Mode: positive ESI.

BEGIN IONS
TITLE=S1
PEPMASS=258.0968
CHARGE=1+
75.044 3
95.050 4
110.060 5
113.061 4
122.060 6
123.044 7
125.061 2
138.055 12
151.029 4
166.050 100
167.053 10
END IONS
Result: Ion C11H16NO6+, likely [M+H]+ of C11H15NO6; structure open. RT = 95 s.
Fragment ions: 110.060 = C6H8NO+; 122.060 = C7H8NO+; 123.044 = C7H7O2+; 138.055 = C7H8NO2+; 166.050 = C8H8NO3+ (loss of C3H8O3)

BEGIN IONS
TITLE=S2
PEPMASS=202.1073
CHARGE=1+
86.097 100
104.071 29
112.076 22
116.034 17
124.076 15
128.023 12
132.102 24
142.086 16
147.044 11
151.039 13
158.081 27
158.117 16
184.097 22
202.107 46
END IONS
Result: Ion formula probably C9H16NO4+. Class: Carboxylic acids and derivatives. RT = 35 s.
Fragment ions: 86.097 = C5H12N+; 104.071 = C4H10NO2+ (loss of C5H6O2); 112.076 = C6H10NO+ (loss of C3H6O3); 116.034 = C4H6NO3+ (loss of C5H10O); 124.076 = C7H10NO+ (loss of C2H6O3); 132.102 = C6H14NO2+ (loss of C3H2O2); 142.086 = C7H12NO2+ (loss of C2H4O2); 158.081 = C7H12NO3+ (loss of C2H4O); 158.117 = C8H16NO2+ (loss of CO2); 184.097 = C9H14NO3+ (loss of H2O); 202.107 = precursor

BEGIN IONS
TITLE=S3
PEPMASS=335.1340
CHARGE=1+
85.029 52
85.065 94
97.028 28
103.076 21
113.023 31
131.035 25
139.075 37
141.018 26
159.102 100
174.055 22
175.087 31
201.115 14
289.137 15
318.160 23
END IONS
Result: The ion is C14H23O9+. RT = 100 s.
Fragment ions: 85.029 = C4H5O2+; 85.065 = C5H9O+; 97.028 = C5H5O2+; 103.076 = C5H11O2+; 113.023 = C5H5O3+; 139.075 = C8H11O2+; 141.018 = C6H5O4+; 159.102 = C8H15O3+

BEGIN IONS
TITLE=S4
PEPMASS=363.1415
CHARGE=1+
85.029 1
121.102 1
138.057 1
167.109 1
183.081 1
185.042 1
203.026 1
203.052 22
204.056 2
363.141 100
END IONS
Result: Ion C17H24NaO7+, likely [M+Na]+ of C17H24O7; structure open. RT = 140 s.
Fragment ions: 185.042 = C6H10NaO5+; 203.052 = C6H12NaO6+; 363.141 = precursor

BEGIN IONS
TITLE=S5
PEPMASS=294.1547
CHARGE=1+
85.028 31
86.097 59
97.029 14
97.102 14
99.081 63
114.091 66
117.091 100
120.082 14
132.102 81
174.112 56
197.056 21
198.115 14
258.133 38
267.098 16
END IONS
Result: The ion is C12H24NO7+. RT = 85 s.
Fragment ions: 85.028 = C4H5O2+; 86.097 = C5H12N+; 97.029 = C5H5O2+; 97.102 = C7H13+; 99.081 = C6H11O+; 114.091 = C6H12NO+; 117.091 = C6H13O2+; 132.102 = C6H14NO2+; 174.112 = C8H16NO3+; 258.133 = C12H20NO5+ (loss of 2 H2O)

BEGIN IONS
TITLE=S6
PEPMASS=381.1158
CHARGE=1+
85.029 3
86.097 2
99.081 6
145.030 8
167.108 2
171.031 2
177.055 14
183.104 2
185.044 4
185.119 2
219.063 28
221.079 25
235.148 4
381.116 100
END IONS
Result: Ion C16H22NaO9+, likely [M+Na]+ of C16H22O9; structure open. RT = 105 s.
Fragment ions: 85.029 = C4H5O2+; 99.081 = C6H11O+; 177.055 = C10H9O3+; 185.044 = C8H9O5+; 219.063 = C10H12NaO4+; 221.079 = C10H14NaO4+; 381.116 = precursor

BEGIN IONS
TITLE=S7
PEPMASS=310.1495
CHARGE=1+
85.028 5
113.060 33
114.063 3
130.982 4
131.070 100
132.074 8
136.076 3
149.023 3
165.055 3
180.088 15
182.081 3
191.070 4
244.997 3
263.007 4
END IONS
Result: Ion C12H24NO8+, likely [M+NH4]+ of C12H20O8; structure open. RT = 38 s.
Fragment ions: 85.028 = C4H5O2+; 113.060 = C6H9O2+; 131.070 = C6H11O3+

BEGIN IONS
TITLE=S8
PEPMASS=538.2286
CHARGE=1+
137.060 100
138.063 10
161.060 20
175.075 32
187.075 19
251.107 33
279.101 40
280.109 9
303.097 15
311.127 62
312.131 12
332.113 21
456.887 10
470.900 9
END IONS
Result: The ion is C26H36NO11+. RT = 160 s.
Fragment ions: 137.060 = C8H9O2+; 161.060 = C10H9O2+; 175.075 = C11H11O2+; 187.075 = C12H11O2+; 251.107 = C17H15O2+; 279.101 = C18H15O3+; 311.127 = C19H19O4+; 332.113 = C17H18NO6+

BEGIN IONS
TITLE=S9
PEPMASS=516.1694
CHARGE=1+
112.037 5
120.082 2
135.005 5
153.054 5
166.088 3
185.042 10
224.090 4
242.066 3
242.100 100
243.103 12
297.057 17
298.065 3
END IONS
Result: No confident match or formula. RT = 34 s

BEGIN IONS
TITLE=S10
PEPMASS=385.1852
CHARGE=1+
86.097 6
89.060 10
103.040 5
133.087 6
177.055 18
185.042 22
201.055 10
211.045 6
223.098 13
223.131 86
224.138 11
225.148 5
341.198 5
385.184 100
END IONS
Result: Ion C17H30NaO8+, likely [M+Na]+ of C17H30O8; structure open. RT = 162 s.
Fragment ions: 89.060 = C4H9O2+; 103.040 = C4H7O3+; 177.055 = C10H9O3+; 185.042 = C6H10NaO5+; 201.055 = C12H9O3+; 211.045 = C6H11O8+; 223.131 = C11H20NaO3+; 225.148 = C13H21O3+; 385.184 = precursor

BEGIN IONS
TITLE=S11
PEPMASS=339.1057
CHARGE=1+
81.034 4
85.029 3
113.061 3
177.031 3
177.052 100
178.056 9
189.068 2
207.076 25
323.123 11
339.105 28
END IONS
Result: Ion C14H20NaO8+, likely [M+Na]+ of C14H20O8; structure open. RT = 54 s.
Structure candidates for C14H20O8 [M+Na]+, most likely first: CC(C)=C1OC(C)=C(OC2OC(CO)C(O)C(O)C2O)C1=O (0.10); not listed (0.90)
Fragment ions: 177.052 = C8H10NaO3+; 339.105 = precursor

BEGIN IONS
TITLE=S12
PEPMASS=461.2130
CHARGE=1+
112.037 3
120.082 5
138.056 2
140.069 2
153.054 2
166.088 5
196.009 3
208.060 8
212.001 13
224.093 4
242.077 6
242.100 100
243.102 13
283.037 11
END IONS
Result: The ion is C18H34N2NaO10+. RT = 36 s.
Fragment ions: 120.082 = C8H10N+; 208.060 = C10H10NO4+; 212.001 = C2H7NNaO9+; 242.100 = C9H17NNaO5+; 283.037 = C5H12N2NaO10+

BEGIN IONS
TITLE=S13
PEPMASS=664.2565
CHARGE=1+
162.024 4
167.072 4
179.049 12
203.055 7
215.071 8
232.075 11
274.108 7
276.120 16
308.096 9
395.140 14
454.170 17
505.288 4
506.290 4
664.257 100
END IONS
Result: The ion is C30H43NNaO14+. This ion alone may not settle the call. RT = 137 s.
Fragment ions: 179.049 = C13H7O+; 203.055 = C8H11O6+; 215.071 = C13H11O3+; 274.108 = C15H16NO4+; 276.120 = C13H19NNaO4+; 395.140 = C12H27O14+; 664.257 = precursor

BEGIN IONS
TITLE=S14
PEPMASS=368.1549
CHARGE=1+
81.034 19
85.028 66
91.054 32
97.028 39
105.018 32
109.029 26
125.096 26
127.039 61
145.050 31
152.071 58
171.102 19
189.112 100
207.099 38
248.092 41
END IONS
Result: The ion is C14H26NO10+. RT = 137 s.
Fragment ions: 81.034 = C5H5O+; 85.028 = C4H5O2+; 91.054 = C7H7+; 97.028 = C5H5O2+; 105.018 = C3H5O4+; 109.029 = C6H5O2+; 125.096 = C8H13O+; 127.039 = C6H7O3+; 145.050 = C6H9O4+; 152.071 = C8H10NO2+; 171.102 = C9H15O3+; 189.112 = C9H17O4+; 248.092 = C13H14NO4+

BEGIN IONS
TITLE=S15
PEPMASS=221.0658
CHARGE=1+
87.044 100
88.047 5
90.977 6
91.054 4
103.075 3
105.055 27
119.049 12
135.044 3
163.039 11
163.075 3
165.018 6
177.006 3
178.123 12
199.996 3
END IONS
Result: The ion is C8H13O7+. This ion alone may not settle the call. RT = 86 s.
Fragment ions: 87.044 = C4H7O2+; 105.055 = C4H9O3+

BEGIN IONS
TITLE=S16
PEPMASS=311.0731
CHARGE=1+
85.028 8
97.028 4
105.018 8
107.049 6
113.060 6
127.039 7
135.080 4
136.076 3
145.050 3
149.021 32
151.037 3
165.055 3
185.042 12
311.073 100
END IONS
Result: The ion is C12H16NaO8+. Possibly formed in the source. RT = 32 s.
Fragment ions: 85.028 = C4H5O2+; 97.028 = C5H5O2+; 105.018 = C3H5O4+; 107.049 = C7H7O+; 113.060 = C6H9O2+; 127.039 = C6H7O3+; 135.080 = C9H11O+; 145.050 = C6H9O4+; 149.021 = C6H6NaO3+; 151.037 = C6H8NaO3+; 165.055 = C9H9O3+; 185.042 = C6H10NaO5+; 311.073 = precursor

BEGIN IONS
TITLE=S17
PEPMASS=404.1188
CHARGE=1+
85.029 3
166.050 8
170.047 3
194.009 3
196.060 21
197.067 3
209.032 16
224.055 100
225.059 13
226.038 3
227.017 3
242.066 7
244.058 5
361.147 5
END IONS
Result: Ion C16H22NO11+, likely [M+H]+ of C16H21NO11; structure open. RT = 105 s.
Fragment ions: 166.050 = C8H8NO3+; 196.060 = C9H10NO4+; 209.032 = C9H7NO5+•; 224.055 = C10H10NO5+; 242.066 = C10H12NO6+

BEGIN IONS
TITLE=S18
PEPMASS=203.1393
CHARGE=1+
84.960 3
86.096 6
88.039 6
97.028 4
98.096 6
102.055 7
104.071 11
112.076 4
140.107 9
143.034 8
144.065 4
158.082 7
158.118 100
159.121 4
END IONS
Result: The ion is C9H19N2O3+. RT = 31 s.
Fragment ions: 86.096 = C5H12N+; 88.039 = C3H6NO2+; 98.096 = C6H12N+; 102.055 = C4H8NO2+; 104.071 = C4H10NO2+ (loss of C5H9NO); 112.076 = C6H10NO+ (loss of C3H9NO2); 140.107 = C8H14NO+ (loss of CH5NO2); 158.082 = C7H12NO3+ (loss of C2H7N); 158.118 = C8H16NO2+ (loss of CH3NO)

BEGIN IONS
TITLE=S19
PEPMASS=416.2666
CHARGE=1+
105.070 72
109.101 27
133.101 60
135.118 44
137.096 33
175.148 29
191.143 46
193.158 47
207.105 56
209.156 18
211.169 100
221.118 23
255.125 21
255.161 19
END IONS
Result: The ion is C21H38NO7+. RT = 161 s.
Fragment ions: 105.070 = C8H9+; 109.101 = C8H13+; 133.101 = C10H13+; 137.096 = C9H13O+; 175.148 = C13H19+; 191.143 = C13H19O+; 193.158 = C13H21O+; 207.105 = C15H13N+•; 211.169 = C13H23O2+; 221.118 = C13H17O3+

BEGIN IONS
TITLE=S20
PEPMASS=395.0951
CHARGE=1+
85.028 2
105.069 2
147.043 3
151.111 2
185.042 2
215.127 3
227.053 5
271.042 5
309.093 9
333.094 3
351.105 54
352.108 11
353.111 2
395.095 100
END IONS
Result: Ion C16H20NaO10+, likely [M+Na]+ of C16H20O10; structure open. RT = 140 s.
Structure candidates for C16H20O10 [M+Na]+, most likely first: COc1ccc(OC2OC(COC(=O)CC(=O)O)C(O)C(O)C2O)cc1 (in silico) (0.16); not listed (0.84)
Fragment ions: 147.043 = C9H7O2+; 185.042 = C6H10NaO5+; 227.053 = C8H12NaO6+; 271.042 = C9H12NaO8+; 309.093 = C13H18NaO7+ (loss of C3H2O3); 333.094 = C15H18NaO7+ (loss of CH2O3); 351.105 = C15H20NaO8+ (loss of CO2); 395.095 = precursor

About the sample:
Source: Zea mays with Bacillus subtilis
Acquired on: Q-Exactive
Preparation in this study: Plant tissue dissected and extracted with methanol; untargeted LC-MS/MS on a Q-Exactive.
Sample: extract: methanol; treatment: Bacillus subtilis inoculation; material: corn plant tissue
Project: Corn-Bacillus Interaction V
